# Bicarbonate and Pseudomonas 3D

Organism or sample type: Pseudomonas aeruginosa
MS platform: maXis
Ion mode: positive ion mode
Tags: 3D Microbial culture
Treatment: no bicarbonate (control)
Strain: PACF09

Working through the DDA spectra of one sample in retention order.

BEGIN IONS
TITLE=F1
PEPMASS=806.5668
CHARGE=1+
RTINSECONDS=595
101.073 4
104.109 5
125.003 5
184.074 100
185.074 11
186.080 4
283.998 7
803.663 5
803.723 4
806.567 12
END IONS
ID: Lipid: PC 38:6 (C46H80NO8P, [M+H]+). Only the total of carbons and double bonds is known.
Assigned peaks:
m/z 184.074 C5H15NO4P+
m/z 806.567 C46H81NO8P+ precursor

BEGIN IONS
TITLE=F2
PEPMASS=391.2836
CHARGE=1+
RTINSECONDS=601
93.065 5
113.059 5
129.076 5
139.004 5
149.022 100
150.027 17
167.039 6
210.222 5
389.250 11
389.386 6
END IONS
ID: Likely formula C24H38O4 ([M+H]+, ion C24H39O4+). Class: Benzene and substituted derivatives.
Assigned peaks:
m/z 113.059 C6H9O2+
m/z 149.022 C8H5O3+
Candidates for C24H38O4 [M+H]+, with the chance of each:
0.08 2-O-octan-3-yl 1-O-octyl benzene-1,2-dicarboxylate, CCCCCCCCOC(=O)c1ccccc1C(=O)OC(CC)CCCCC
0.05 Dioctyl Phthalate, CCCCCCCCOC(=O)c1ccccc1C(=O)OCCCCCCCC
0.05 1-O-heptyl 2-O-nonyl benzene-1,2-dicarboxylate, CCCCCCCCCOC(=O)c1ccccc1C(=O)OCCCCCCC
0.82 other

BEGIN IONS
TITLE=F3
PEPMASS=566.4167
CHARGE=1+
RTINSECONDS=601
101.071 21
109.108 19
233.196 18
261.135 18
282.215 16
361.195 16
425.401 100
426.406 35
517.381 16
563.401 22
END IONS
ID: Lipid: LPE 24:0 (C29H60NO7P, [M+H]+). Branching and the place of the chain on the backbone are not determined.
Assigned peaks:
m/z 425.401 C27H53O3+

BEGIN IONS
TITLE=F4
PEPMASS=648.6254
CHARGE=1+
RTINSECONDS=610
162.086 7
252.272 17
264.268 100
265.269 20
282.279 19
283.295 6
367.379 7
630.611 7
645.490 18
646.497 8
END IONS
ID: Level 3: Cer 18:1;O2/24:1 | C42H81NO3 | [M+H]+. Double-bond positions are not determined.
Assigned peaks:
m/z 264.268 C18H34N+
m/z 282.279 C18H36NO+

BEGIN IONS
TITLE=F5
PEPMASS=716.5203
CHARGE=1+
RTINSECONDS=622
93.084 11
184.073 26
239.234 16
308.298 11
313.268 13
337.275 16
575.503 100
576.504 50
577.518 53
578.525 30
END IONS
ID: Ion formula C39H75NO8P+; adduct and structure open. Class: Glycerophospholipids.
Assigned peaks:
m/z 184.073 C5H15NO4P+
m/z 337.275 C21H37O3+
m/z 575.503 C37H67O4+
m/z 577.518 C37H69O4+

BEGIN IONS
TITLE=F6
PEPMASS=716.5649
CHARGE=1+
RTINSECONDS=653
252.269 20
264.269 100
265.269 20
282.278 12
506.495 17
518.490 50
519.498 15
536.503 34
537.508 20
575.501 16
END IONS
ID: Likely formula C40H77NO9 ([M+H]+, ion C40H78NO9+). Class: Sphingolipids.
Assigned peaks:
m/z 252.269 C17H34N+
m/z 264.269 C18H34N+
m/z 282.278 C18H36NO+
m/z 506.495 C33H64NO2+
m/z 518.490 C34H64NO2+
m/z 536.503 C34H66NO3+
m/z 575.501 C37H67O4+

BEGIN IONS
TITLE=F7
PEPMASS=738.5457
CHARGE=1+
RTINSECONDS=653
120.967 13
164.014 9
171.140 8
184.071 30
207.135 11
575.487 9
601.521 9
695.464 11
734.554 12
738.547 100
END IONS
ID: Level 3: PC O-34:5 | C42H76NO7P | [M+H]+. Sum composition; the individual chains are not resolved.
Assigned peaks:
m/z 601.521 C39H69O4+
m/z 738.547 C42H77NO7P+ precursor

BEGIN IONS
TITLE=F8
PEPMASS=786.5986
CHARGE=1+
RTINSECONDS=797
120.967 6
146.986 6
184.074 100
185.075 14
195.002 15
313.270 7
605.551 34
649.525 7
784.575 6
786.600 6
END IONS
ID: Ion formula C44H85NO8P+; adduct and structure open. Class: Glycerophospholipids.
Assigned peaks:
m/z 184.074 C5H15NO4P+
m/z 605.551 C39H73O4+
m/z 786.600 C44H85NO8P+ precursor
